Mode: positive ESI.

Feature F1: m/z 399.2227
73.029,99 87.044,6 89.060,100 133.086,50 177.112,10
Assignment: Ion C17H35O10+, likely [M+H]+ of C17H34O10; structure open. Confidence 0.93. Eluted at 1.7 min.
Fragment ions: 73.029 C3H5O2+ | 87.044 C4H7O2+ | 89.060 C4H9O2+ | 177.112 C8H17O4+
Candidates for C17H34O10 [M+H]+, with the chance of each: O=COCCOCCOCCOCCOCCOCCOCCOCCO (in silico), p=17% | O=C(O)CCOCCOCCOCCOCCOCCOCCOCCO, p=15% | something else, p=68%

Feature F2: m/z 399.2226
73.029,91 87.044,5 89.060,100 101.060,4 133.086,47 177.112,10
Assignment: Ion C17H35O10+, likely [M+H]+ of C17H34O10; structure open. Confidence 0.93. Eluted at 1.9 min.
Fragment ions: 73.029 C3H5O2+ | 87.044 C4H7O2+ | 89.060 C4H9O2+ | 101.060 C5H9O2+ | 177.112 C8H17O4+
Candidates for C17H34O10 [M+H]+, with the chance of each: O=COCCOCCOCCOCCOCCOCCOCCOCCO (in silico), p=17% | O=C(O)CCOCCOCCOCCOCCOCCOCCOCCO, p=15% | something else, p=68%

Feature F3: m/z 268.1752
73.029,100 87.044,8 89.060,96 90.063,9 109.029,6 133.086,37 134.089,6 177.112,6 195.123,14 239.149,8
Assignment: Ion C11H26NO6+, likely [M+NH4]+ of C11H22O6; structure open. Confidence 0.98. Eluted at 1.6 min.
Fragment ions: 73.029 C3H5O2+ (loss of C8H21NO4) | 87.044 C4H7O2+ (loss of C7H19NO4) | 89.060 C4H9O2+ (loss of C7H17NO4) | 109.029 C6H5O2+ (loss of C5H21NO4) | 177.112 C8H17O4+ (loss of C3H9NO2) | 195.123 C8H19O5+ (loss of C3H7NO) | 239.149 C10H23O6+ (loss of CH3N)
Candidates for C11H22O6 [M+NH4]+, with the chance of each: CCOCCOCCOCCOCCOC=O (in silico), p=10% | 3-[2-[2-[2-(2-hydroxyethoxy)ethoxy]ethoxy]ethoxy]propanal, O=CCCOCCOCCOCCOCCO, p=9% | 2-[2-[2-[2-(oxiran-2-ylmethoxy)ethoxy]ethoxy]ethoxy]ethanol, OCCOCCOCCOCCOCC1CO1, p=4% | something else, p=77%

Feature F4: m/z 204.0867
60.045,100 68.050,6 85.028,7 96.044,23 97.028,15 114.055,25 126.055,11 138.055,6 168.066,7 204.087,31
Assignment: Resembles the [M+H-H2O]+ spectrum of Glucosamine (NC1C(O)OC(CO)C(O)C1O, m/z 162.0761); the precursor differs by +C2H2O. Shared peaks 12, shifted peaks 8. Ion formula C8H14NO5+. The link is tentative. Eluted at 1.8 min.
Fragment ions: 60.045 C2H6NO+ (loss of C6H8O4) | 68.050 C4H6N+ (loss of C4H8O5) | 85.028 C4H5O2+ (loss of C4H9NO3) | 96.044 C5H6NO+ (loss of C3H8O4) | 97.028 C5H5O2+ (loss of C3H9NO3) | 114.055 C5H8NO2+ (loss of C3H6O3) | 126.055 C6H8NO2+ (loss of C2H6O3) | 138.055 C7H8NO2+ (loss of CH6O3) | 168.066 C8H10NO3+ (loss of 2 H2O) | 204.087 precursor

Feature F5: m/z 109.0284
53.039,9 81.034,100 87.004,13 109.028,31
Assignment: Ion formula C6H5O2+; adduct and structure open. Possibly formed in the source. Confidence 1.00. Eluted at 1.5 min.
Fragment ions: 53.039 C4H5+ (loss of C2O2) | 81.034 C5H5O+ (loss of CO) | 109.028 precursor

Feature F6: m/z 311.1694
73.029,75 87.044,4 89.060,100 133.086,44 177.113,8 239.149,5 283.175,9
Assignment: Ion C13H27O8+, likely [M+H]+ of C13H26O8; structure open. Class: Carboxylic acids and derivatives. Confidence 0.98. Eluted at 1.5 min.
Fragment ions: 73.029 C3H5O2+ | 87.044 C4H7O2+ | 89.060 C4H9O2+ | 177.113 C8H17O4+ (loss of C5H10O4) | 239.149 C10H23O6+ (loss of C3H4O2) | 283.175 C12H27O7+ (loss of CO)
Candidates for C13H26O8 [M+H]+, with the chance of each: O=COCCOCCOCCOCCOCCOCCO, p=58% | O=C(O)CCOCCOCCOCCOCCOCCO, p=3% | something else, p=39%

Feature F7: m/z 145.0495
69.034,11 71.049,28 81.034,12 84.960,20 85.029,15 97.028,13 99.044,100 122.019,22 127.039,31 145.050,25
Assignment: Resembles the [M+H-H2O]+ spectrum of Monomethyl glutaric acid (COC(=O)CCCC(=O)O, m/z 129.0546); the precursor differs by +O. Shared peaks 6, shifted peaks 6. That gives C6H9O4+. The scaffold is a hypothesis. Eluted at 1.8 min.
Fragment ions: 69.034 C4H5O+ (loss of C2H4O3) | 71.049 C4H7O+ (loss of C2H2O3) | 81.034 C5H5O+ (loss of CH2O2 + H2O) | 85.029 C4H5O2+ (loss of C2H4O2) | 97.028 C5H5O2+ (loss of CH4O2) | 99.044 C5H7O2+ (loss of CH2O2) | 127.039 C6H7O3+ (loss of H2O) | 145.050 precursor

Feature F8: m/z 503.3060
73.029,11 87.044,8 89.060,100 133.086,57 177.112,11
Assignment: undecaethylene glycol, C22H46O12, [M+H]+, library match (level 2). SMILES C(O)COCCOCCOCCOCCOCCOCCOCCOCCOCCOCCO. Compound class: Organooxygen compounds. Eluted at 1.5 min.
Fragment ions: 87.044 C4H7O2+ | 89.060 C4H9O2+ from *CCOCCO | 177.112 C8H17O4+ from *CCOCCOCCOCCO

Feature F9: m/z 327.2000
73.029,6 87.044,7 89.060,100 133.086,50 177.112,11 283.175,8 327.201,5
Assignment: Ion formula C14H31O8+; adduct and structure open. Class: Organooxygen compounds. Possibly formed in the source. Confidence 1.00. Eluted at 1.7 min.
Fragment ions: 73.029 C3H5O2+ | 87.044 C4H7O2+ | 89.060 C4H9O2+ | 177.112 C8H17O4+ (loss of C6H14O4) | 283.175 C12H27O7+ (loss of C2H4O) | 327.201 precursor

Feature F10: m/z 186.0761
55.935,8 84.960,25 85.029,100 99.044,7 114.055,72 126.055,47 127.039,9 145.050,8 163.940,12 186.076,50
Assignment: Ion formula C8H12NO4+; adduct and structure open. Confidence 0.99. Eluted at 1.9 min.
Fragment ions: 85.029 C4H5O2+ (loss of C4H7NO2) | 99.044 C5H7O2+ (loss of C3H5NO2) | 114.055 C5H8NO2+ (loss of C3H4O2) | 126.055 C6H8NO2+ (loss of C2H4O2) | 127.039 C6H7O3+ (loss of C2H5NO) | 145.050 C6H9O4+ (loss of C2H3N) | 186.076 precursor

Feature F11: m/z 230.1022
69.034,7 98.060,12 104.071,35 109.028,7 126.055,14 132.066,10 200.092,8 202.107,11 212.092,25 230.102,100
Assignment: Ion formula C10H16NO5+; adduct and structure open. Confidence 0.99. Eluted at 1.4 min.
Fragment ions: 69.034 C4H5O+ (loss of C6H11NO4) | 98.060 C5H8NO+ (loss of C5H8O4) | 104.071 C4H10NO2+ (loss of C6H6O3) | 109.028 C6H5O2+ (loss of C4H11NO3) | 126.055 C6H8NO2+ (loss of C4H8O3) | 132.066 C5H10NO3+ (loss of C5H6O2) | 200.092 C9H14NO4+ (loss of CH2O) | 202.107 C9H16NO4+ (loss of CO) | 212.092 C10H14NO4+ (loss of H2O) | 230.102 precursor

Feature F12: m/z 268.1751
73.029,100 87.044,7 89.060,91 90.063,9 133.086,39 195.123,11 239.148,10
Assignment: Ion C11H26NO6+, likely [M+NH4]+ of C11H22O6; structure open. Confidence 0.98. Eluted at 1.4 min.
Fragment ions: 73.029 C3H5O2+ (loss of C8H21NO4) | 87.044 C4H7O2+ (loss of C7H19NO4) | 89.060 C4H9O2+ (loss of C7H17NO4) | 195.123 C8H19O5+ (loss of C3H7NO) | 239.148 C10H23O6+ (loss of CH3N)
Candidates for C11H22O6 [M+NH4]+, with the chance of each: CCOCCOCCOCCOCCOC=O (in silico), p=10% | 3-[2-[2-[2-(2-hydroxyethoxy)ethoxy]ethoxy]ethoxy]propanal, O=CCCOCCOCCOCCOCCO, p=9% | 2-[2-[2-[2-(oxiran-2-ylmethoxy)ethoxy]ethoxy]ethoxy]ethanol, OCCOCCOCCOCCOCC1CO1, p=4% | something else, p=77%

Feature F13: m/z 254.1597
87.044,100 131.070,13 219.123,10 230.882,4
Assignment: Ion formula C10H24NO6+; adduct and structure open. Confidence 1.00. Eluted at 1.8 min.
Fragment ions: 87.044 C4H7O2+ (loss of C6H17NO4) | 131.070 C6H11O3+ (loss of C4H13NO3) | 219.123 C10H19O5+ (loss of H2O + NH3)

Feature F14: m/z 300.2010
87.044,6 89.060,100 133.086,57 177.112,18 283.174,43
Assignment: C12H26O7, seen as [M+NH4]+; assigned to Hexaethylene glycol, OCCOCCOCCOCCOCCOCCO. Class: Organooxygen compounds. Confidence 0.95. Eluted at 1.6 min.
Fragment ions: 87.044 C4H7O2+ | 89.060 C4H9O2+ from *CCOCCO | 283.174 C12H27O7+ (loss of NH3)
Candidates for C12H26O7 [M+NH4]+, with the chance of each: Hexaethylene glycol, OCCOCCOCCOCCOCCOCCO, p=95% | something else, p=5%

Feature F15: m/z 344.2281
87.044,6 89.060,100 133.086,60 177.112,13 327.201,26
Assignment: C14H30O8, seen as [M+NH4]+; assigned to heptaethylene glycol, OCCOCCOCCOCCOCCOCCOCCO. Class: Organooxygen compounds. Confidence 0.96. Eluted at 1.5 min.
Fragment ions: 87.044 C4H7O2+ | 89.060 C4H9O2+ from *CCOCCO | 177.112 C8H17O4+ from *CCOCCOCCOCCO | 327.201 C14H31O8+ (loss of NH3)
Candidates for C14H30O8 [M+NH4]+, with the chance of each: heptaethylene glycol, OCCOCCOCCOCCOCCOCCOCCO, p=96% | something else, p=4%

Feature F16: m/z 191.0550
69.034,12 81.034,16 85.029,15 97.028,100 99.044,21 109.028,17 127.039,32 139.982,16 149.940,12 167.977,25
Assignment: Ion formula C7H11O6+; adduct and structure open. Confidence 0.99. Eluted at 1.4 min.
Fragment ions: 69.034 C4H5O+ (loss of C3H6O5) | 81.034 C5H5O+ (loss of C2H6O5) | 85.029 C4H5O2+ (loss of C3H6O4) | 97.028 C5H5O2+ (loss of C2H6O4) | 99.044 C5H7O2+ (loss of C2H4O4) | 109.028 C6H5O2+ (loss of CH6O4) | 127.039 C6H7O3+ (loss of CH2O2 + H2O)

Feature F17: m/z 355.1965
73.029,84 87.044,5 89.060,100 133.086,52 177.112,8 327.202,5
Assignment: Ion C15H31O9+, likely [M+H]+ of C15H30O9; structure open. Class: Carboxylic acids and derivatives. Confidence 0.98. Eluted at 1.7 min.
Fragment ions: 73.029 C3H5O2+ | 87.044 C4H7O2+ | 89.060 C4H9O2+ | 177.112 C8H17O4+ (loss of C7H14O5) | 327.202 C14H31O8+ (loss of CO)
Candidates for C15H30O9 [M+H]+, with the chance of each: O=COCCOCCOCCOCCOCCOCCOCCO (in silico), p=22% | something else, p=78%

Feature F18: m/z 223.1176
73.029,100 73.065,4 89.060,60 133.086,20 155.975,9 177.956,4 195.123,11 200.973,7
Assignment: Ion C9H19O6+, likely [M+H]+ of C9H18O6; structure open. Class: Carboxylic acids and derivatives. Confidence 0.92. Eluted at 1.6 min.
Fragment ions: 73.029 C3H5O2+ (loss of C6H14O4) | 73.065 C4H9O+ (loss of C5H10O5) | 89.060 C4H9O2+ (loss of C5H10O4) | 195.123 C8H19O5+ (loss of CO)
Candidates for C9H18O6 [M+H]+, with the chance of each: 2-[2-[2-(2-hydroxyethoxy)ethoxy]ethoxy]ethyl formate, O=COCCOCCOCCOCCO, p=62% | something else, p=38%

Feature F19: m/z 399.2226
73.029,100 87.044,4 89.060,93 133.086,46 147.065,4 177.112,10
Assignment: Ion C17H35O10+, likely [M+H]+ of C17H34O10; structure open. Confidence 0.93. Eluted at 1.5 min.
Fragment ions: 73.029 C3H5O2+ | 87.044 C4H7O2+ | 89.060 C4H9O2+ | 147.065 C6H11O4+ | 177.112 C8H17O4+
Candidates for C17H34O10 [M+H]+, with the chance of each: O=COCCOCCOCCOCCOCCOCCOCCOCCO (in silico), p=17% | O=C(O)CCOCCOCCOCCOCCOCCOCCOCCO, p=15% | something else, p=68%

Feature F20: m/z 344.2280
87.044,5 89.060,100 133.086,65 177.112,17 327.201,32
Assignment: C14H30O8, seen as [M+NH4]+; assigned to heptaethylene glycol, OCCOCCOCCOCCOCCOCCOCCO. Class: Organooxygen compounds. Confidence 0.96. Eluted at 1.7 min.
Fragment ions: 87.044 C4H7O2+ | 89.060 C4H9O2+ from *CCOCCO | 177.112 C8H17O4+ from *CCOCCOCCOCCO | 327.201 C14H31O8+ (loss of NH3)
Candidates for C14H30O8 [M+NH4]+, with the chance of each: heptaethylene glycol, OCCOCCOCCOCCOCCOCCOCCO, p=96% | something else, p=4%

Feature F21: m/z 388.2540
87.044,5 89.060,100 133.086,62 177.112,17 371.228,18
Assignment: C16H34O9, seen as [M+NH4]+; assigned to Octaethylene glycol, OCCOCCOCCOCCOCCOCCOCCOCCO. Class: Organooxygen compounds. Confidence 0.90. Eluted at 1.7 min.
Fragment ions: 87.044 C4H7O2+ | 89.060 C4H9O2+ from *CCOCCO | 177.112 C8H17O4+ from *CCOCCOCCOCCO | 371.228 C16H35O9+ (loss of NH3)
Candidates for C16H34O9 [M+NH4]+, with the chance of each: Octaethylene glycol, OCCOCCOCCOCCOCCOCCOCCOCCO, p=90% | something else, p=10%

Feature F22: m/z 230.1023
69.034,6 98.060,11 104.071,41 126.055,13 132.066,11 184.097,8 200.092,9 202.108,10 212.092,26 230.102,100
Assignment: Ion formula C10H16NO5+; adduct and structure open. Confidence 0.99. Eluted at 1.8 min.
Fragment ions: 69.034 C4H5O+ (loss of C6H11NO4) | 98.060 C5H8NO+ (loss of C5H8O4) | 104.071 C4H10NO2+ (loss of C6H6O3) | 126.055 C6H8NO2+ (loss of C4H8O3) | 132.066 C5H10NO3+ (loss of C5H6O2) | 184.097 C9H14NO3+ (loss of CH2O2) | 200.092 C9H14NO4+ (loss of CH2O) | 202.108 C9H16NO4+ (loss of CO) | 212.092 C10H14NO4+ (loss of H2O) | 230.102 precursor

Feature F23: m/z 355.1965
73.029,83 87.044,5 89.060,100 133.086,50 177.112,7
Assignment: Ion C15H31O9+, likely [M+H]+ of C15H30O9; structure open. Class: Carboxylic acids and derivatives. Confidence 0.98. Eluted at 1.9 min.
Fragment ions: 73.029 C3H5O2+ | 87.044 C4H7O2+ | 89.060 C4H9O2+ | 177.112 C8H17O4+ (loss of C7H14O5)
Candidates for C15H30O9 [M+H]+, with the chance of each: O=COCCOCCOCCOCCOCCOCCOCCO (in silico), p=22% | something else, p=78%

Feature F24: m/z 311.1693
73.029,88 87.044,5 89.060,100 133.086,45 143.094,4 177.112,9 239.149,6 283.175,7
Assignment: Ion C13H27O8+, likely [M+H]+ of C13H26O8; structure open. Class: Carboxylic acids and derivatives. Confidence 0.98. Eluted at 1.7 min.
Fragment ions: 73.029 C3H5O2+ | 87.044 C4H7O2+ | 89.060 C4H9O2+ | 177.112 C8H17O4+ (loss of C5H10O4) | 239.149 C10H23O6+ (loss of C3H4O2) | 283.175 C12H27O7+ (loss of CO)
Candidates for C13H26O8 [M+H]+, with the chance of each: O=COCCOCCOCCOCCOCCOCCO, p=58% | O=C(O)CCOCCOCCOCCOCCOCCO, p=3% | something else, p=39%

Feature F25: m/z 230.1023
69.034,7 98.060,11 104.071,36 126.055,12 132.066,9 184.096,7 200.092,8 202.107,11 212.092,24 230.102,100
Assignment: Ion formula C10H16NO5+; adduct and structure open. Confidence 0.99. Eluted at 1.6 min.
Fragment ions: 69.034 C4H5O+ (loss of C6H11NO4) | 98.060 C5H8NO+ (loss of C5H8O4) | 104.071 C4H10NO2+ (loss of C6H6O3) | 126.055 C6H8NO2+ (loss of C4H8O3) | 132.066 C5H10NO3+ (loss of C5H6O2) | 184.096 C9H14NO3+ (loss of CH2O2) | 200.092 C9H14NO4+ (loss of CH2O) | 202.107 C9H16NO4+ (loss of CO) | 212.092 C10H14NO4+ (loss of H2O) | 230.102 precursor

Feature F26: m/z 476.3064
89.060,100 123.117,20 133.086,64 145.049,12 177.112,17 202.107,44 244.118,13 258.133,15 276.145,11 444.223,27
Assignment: Ion formula C20H46NO11+; adduct and structure open. Confidence 0.97. Eluted at 1.8 min.
Fragment ions: 89.060 C4H9O2+ | 123.117 C9H15+ | 145.049 C6H9O4+ | 177.112 C8H17O4+ | 202.107 C9H16NO4+ | 244.118 C11H18NO5+ | 258.133 C12H20NO5+

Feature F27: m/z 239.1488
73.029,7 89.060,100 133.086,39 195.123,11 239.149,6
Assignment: Ion formula C10H23O6+; adduct and structure open. Class: Organooxygen compounds. Possibly formed in the source. Confidence 1.00. Eluted at 1.8 min.
Fragment ions: 73.029 C3H5O2+ (loss of C7H18O4) | 89.060 C4H9O2+ (loss of C6H14O4) | 195.123 C8H19O5+ (loss of C2H4O) | 239.149 precursor

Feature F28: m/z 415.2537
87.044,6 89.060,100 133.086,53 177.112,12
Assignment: Formula C18H38O10, ion [M+H]+. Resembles Nonaethylene glycol (OCCOCCOCCOCCOCCOCCOCCOCCOCCO) but not peak for peak; possibly an isomer. Compound class: Organic oxygen compounds / Organooxygen compounds. Eluted at 1.5 min.
Fragment ions: 87.044 C4H7O2+ | 89.060 C4H9O2+ | 177.112 C8H17O4+

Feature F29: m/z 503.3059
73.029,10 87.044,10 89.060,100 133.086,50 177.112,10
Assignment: C22H46O12, seen as [M+H]+. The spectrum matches undecaethylene glycol, OCCOCCOCCOCCOCCOCCOCCOCCOCCOCCOCCO (MSI level 2). Compound class: Organic oxygen compounds / Organooxygen compounds. Eluted at 1.7 min.
Fragment ions: 87.044 C4H7O2+ | 89.060 C4H9O2+ from *CCOCCO | 177.112 C8H17O4+ from *CCOCCOCCOCCO

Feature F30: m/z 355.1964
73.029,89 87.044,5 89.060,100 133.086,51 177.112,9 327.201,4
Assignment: Ion C15H31O9+, likely [M+H]+ of C15H30O9; structure open. Class: Carboxylic acids and derivatives. Confidence 0.98. Eluted at 1.5 min.
Fragment ions: 73.029 C3H5O2+ | 87.044 C4H7O2+ | 89.060 C4H9O2+ | 177.112 C8H17O4+ (loss of C7H14O5) | 327.201 C14H31O8+ (loss of CO)
Candidates for C15H30O9 [M+H]+, with the chance of each: O=COCCOCCOCCOCCOCCOCCOCCO (in silico), p=22% | something else, p=78%

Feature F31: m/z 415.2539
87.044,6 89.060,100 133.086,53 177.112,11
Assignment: C18H38O10, [M+H]+: Nonaethylene glycol or an isomer (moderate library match). OCCOCCOCCOCCOCCOCCOCCOCCOCCO. (Organic oxygen compounds > Organooxygen compounds). Eluted at 1.8 min.
Fragment ions: 87.044 C4H7O2+ | 89.060 C4H9O2+ | 177.112 C8H17O4+

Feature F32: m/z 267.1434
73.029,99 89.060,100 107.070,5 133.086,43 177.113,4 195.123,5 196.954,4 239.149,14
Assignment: Ion C11H23O7+, likely [M+H]+ of C11H22O7; structure open. Class: Carboxylic acids and derivatives. Confidence 0.99. Eluted at 1.5 min.
Fragment ions: 73.029 C3H5O2+ (loss of C8H18O5) | 89.060 C4H9O2+ (loss of C7H14O5) | 107.070 C4H11O3+ (loss of C7H12O4) | 177.113 C8H17O4+ (loss of C3H6O3) | 195.123 C8H19O5+ (loss of C3H4O2) | 239.149 C10H23O6+ (loss of CO)
Candidates for C11H22O7 [M+H]+, with the chance of each: O=COCCOCCOCCOCCOCCO (in silico), p=22% | something else, p=78%

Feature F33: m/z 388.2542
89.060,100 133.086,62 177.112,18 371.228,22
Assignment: C16H34O9, seen as [M+NH4]+; assigned to Octaethylene glycol, OCCOCCOCCOCCOCCOCCOCCOCCO. Class: Organooxygen compounds. Confidence 0.91. Eluted at 1.5 min.
Fragment ions: 89.060 C4H9O2+ from *CCOCCO | 177.112 C8H17O4+ from *CCOCCOCCOCCO | 371.228 C16H35O9+ (loss of NH3)
Candidates for C16H34O9 [M+NH4]+, with the chance of each: Octaethylene glycol, OCCOCCOCCOCCOCCOCCOCCOCCO, p=91% | something else, p=9%

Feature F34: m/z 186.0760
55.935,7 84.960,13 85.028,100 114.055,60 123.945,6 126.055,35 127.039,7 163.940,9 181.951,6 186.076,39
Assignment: Ion formula C8H12NO4+; adduct and structure open. Confidence 0.99. Eluted at 1.5 min.
Fragment ions: 85.028 C4H5O2+ (loss of C4H7NO2) | 114.055 C5H8NO2+ (loss of C3H4O2) | 126.055 C6H8NO2+ (loss of C2H4O2) | 127.039 C6H7O3+ (loss of C2H5NO) | 186.076 precursor

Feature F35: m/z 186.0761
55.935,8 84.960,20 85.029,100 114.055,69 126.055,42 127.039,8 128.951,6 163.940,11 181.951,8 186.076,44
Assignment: Ion formula C8H12NO4+; adduct and structure open. Confidence 0.99. Eluted at 1.7 min.
Fragment ions: 85.029 C4H5O2+ (loss of C4H7NO2) | 114.055 C5H8NO2+ (loss of C3H4O2) | 126.055 C6H8NO2+ (loss of C2H4O2) | 127.039 C6H7O3+ (loss of C2H5NO) | 186.076 precursor

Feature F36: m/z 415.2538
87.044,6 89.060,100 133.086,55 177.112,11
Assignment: [M+H]+ of C18H38O10. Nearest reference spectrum Nonaethylene glycol, O(CCOCCO)CCOCCOCCOCCOCCOCCOCCO; the fit is partial, so an isomer is as likely. Class: Organic oxygen compounds > Organooxygen compounds. Eluted at 1.7 min.
Fragment ions: 87.044 C4H7O2+ | 89.060 C4H9O2+ | 177.112 C8H17O4+

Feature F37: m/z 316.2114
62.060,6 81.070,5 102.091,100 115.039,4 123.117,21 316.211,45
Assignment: Ion C16H30NO5+, likely [M+H]+ of C16H29NO5; structure open. Class: Fatty Acyls. Confidence 0.90. Eluted at 1.5 min.
Fragment ions: 62.060 C2H8NO+ | 81.070 C6H9+ | 102.091 C5H12NO+ | 115.039 C5H7O3+ | 123.117 C9H15+ (loss of C7H15NO5) | 316.211 precursor
Candidates for C16H29NO5 [M+H]+, with the chance of each: COC(=O)CCC(=O)OCCN1C(C)(C)CC(O)CC1(C)C, p=11% | CC1(C)CC(OC(=O)CCCC(=O)O)CC(C)(C)N1CCO (in silico), p=3% | COC(=O)CCC(=O)OC1CC(C)(C)N(CCO)C(C)(C)C1 (in silico), p=3% | something else, p=83%

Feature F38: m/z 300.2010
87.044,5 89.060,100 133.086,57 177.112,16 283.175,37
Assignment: C12H26O7, seen as [M+NH4]+; assigned to Hexaethylene glycol, OCCOCCOCCOCCOCCOCCO. Class: Organooxygen compounds. Confidence 0.95. Eluted at 1.4 min.
Fragment ions: 87.044 C4H7O2+ | 89.060 C4H9O2+ from *CCOCCO | 283.175 C12H27O7+ (loss of NH3)
Candidates for C12H26O7 [M+NH4]+, with the chance of each: Hexaethylene glycol, OCCOCCOCCOCCOCCOCCO, p=95% | something else, p=5%

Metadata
Mass spectrometer: Q Exactive
Study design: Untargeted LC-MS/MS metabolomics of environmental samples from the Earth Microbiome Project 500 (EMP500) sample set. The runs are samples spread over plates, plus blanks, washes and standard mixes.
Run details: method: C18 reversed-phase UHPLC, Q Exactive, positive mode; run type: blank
Study: EMP 500 Metabolomics
Tags: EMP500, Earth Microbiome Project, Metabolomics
